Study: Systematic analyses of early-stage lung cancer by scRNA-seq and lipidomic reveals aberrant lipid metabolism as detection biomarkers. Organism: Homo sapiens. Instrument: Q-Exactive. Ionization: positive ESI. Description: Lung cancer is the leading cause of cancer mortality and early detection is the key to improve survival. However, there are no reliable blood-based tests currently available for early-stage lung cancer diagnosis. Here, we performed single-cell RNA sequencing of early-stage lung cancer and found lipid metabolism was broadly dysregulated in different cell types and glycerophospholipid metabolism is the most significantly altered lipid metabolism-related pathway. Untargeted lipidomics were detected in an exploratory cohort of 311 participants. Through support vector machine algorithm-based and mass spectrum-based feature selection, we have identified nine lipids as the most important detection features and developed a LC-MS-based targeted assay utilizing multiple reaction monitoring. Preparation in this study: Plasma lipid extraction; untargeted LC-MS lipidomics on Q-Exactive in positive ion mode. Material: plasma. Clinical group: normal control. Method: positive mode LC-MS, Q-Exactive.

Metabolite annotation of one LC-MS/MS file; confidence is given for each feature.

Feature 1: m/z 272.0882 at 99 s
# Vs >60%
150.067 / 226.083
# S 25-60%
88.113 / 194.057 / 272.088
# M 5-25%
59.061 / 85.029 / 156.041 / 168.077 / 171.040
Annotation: Likely formula C10H13N3O6 ([M+H]+, ion C10H14N3O6+). Class: Carboxylic acids and derivatives. Estimated probability 0.94.
Peaks: 59.061 = C2H7N2+; 85.029 = C4H5O2+ loss of C6H9N3O4; 150.067 = C7H8N3O+ loss of C3H6O5; 156.041 = C5H6N3O3+ loss of C5H8O3; 168.077 = C7H10N3O2+ loss of C3H4O4; 171.040 = C6H7N2O4+ loss of C4H7NO2; 194.057 = C8H8N3O3+ loss of C2H6O3; 226.083 = C9H12N3O4+ loss of CH2O2; 272.088 = C10H14N3O6+ (precursor)

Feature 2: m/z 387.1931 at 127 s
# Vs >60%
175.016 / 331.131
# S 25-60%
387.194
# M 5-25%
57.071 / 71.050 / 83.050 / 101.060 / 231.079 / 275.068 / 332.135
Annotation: The ion is C21H32KO4+. This ion alone may not settle the call. Estimated probability 0.93.
Peaks: 57.071 = C4H9+; 71.050 = C4H7O+; 83.050 = C5H7O+; 101.060 = C5H9O2+; 175.016 = C8H8KO2+; 231.079 = C12H16KO2+ loss of C9H16O2; 275.068 = C13H16KO4+ loss of C8H16; 331.131 = C17H24KO4+ loss of C4H8; 387.194 = C21H32KO4+ (precursor)

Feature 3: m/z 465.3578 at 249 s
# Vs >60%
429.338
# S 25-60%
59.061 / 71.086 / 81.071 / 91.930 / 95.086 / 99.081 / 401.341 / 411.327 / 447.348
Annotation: The ion is C28H49O5+. Estimated probability 0.92.
Peaks: 71.086 = C5H11+; 81.071 = C6H9+; 95.086 = C7H11+; 99.081 = C6H11O+; 401.341 = C27H45O2+ loss of CH2O2 + H2O; 411.327 = C28H43O2+ loss of 3 H2O; 429.338 = C28H45O3+ loss of 2 H2O; 447.348 = C28H47O4+ loss of H2O

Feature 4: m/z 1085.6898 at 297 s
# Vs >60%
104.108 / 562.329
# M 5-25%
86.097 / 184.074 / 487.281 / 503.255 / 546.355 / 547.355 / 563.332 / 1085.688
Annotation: The ion is C52H108KN2O14P2+. This ion alone may not settle the call. Estimated probability 0.92.
Peaks: 86.097 = C5H12N+; 104.108 = C5H14NO+; 1085.688 = C52H108KN2O14P2+ (precursor)

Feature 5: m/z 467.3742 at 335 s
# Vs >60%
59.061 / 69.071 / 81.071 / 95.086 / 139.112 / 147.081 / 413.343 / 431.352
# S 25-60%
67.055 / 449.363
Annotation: The ion is C28H51O5+. Estimated probability 0.91.
Peaks: 67.055 = C5H7+; 69.071 = C5H9+; 81.071 = C6H9+; 95.086 = C7H11+; 139.112 = C9H15O+; 147.081 = C10H11O+; 413.343 = C28H45O2+ loss of 3 H2O; 431.352 = C28H47O3+ loss of 2 H2O; 449.363 = C28H49O4+ loss of H2O
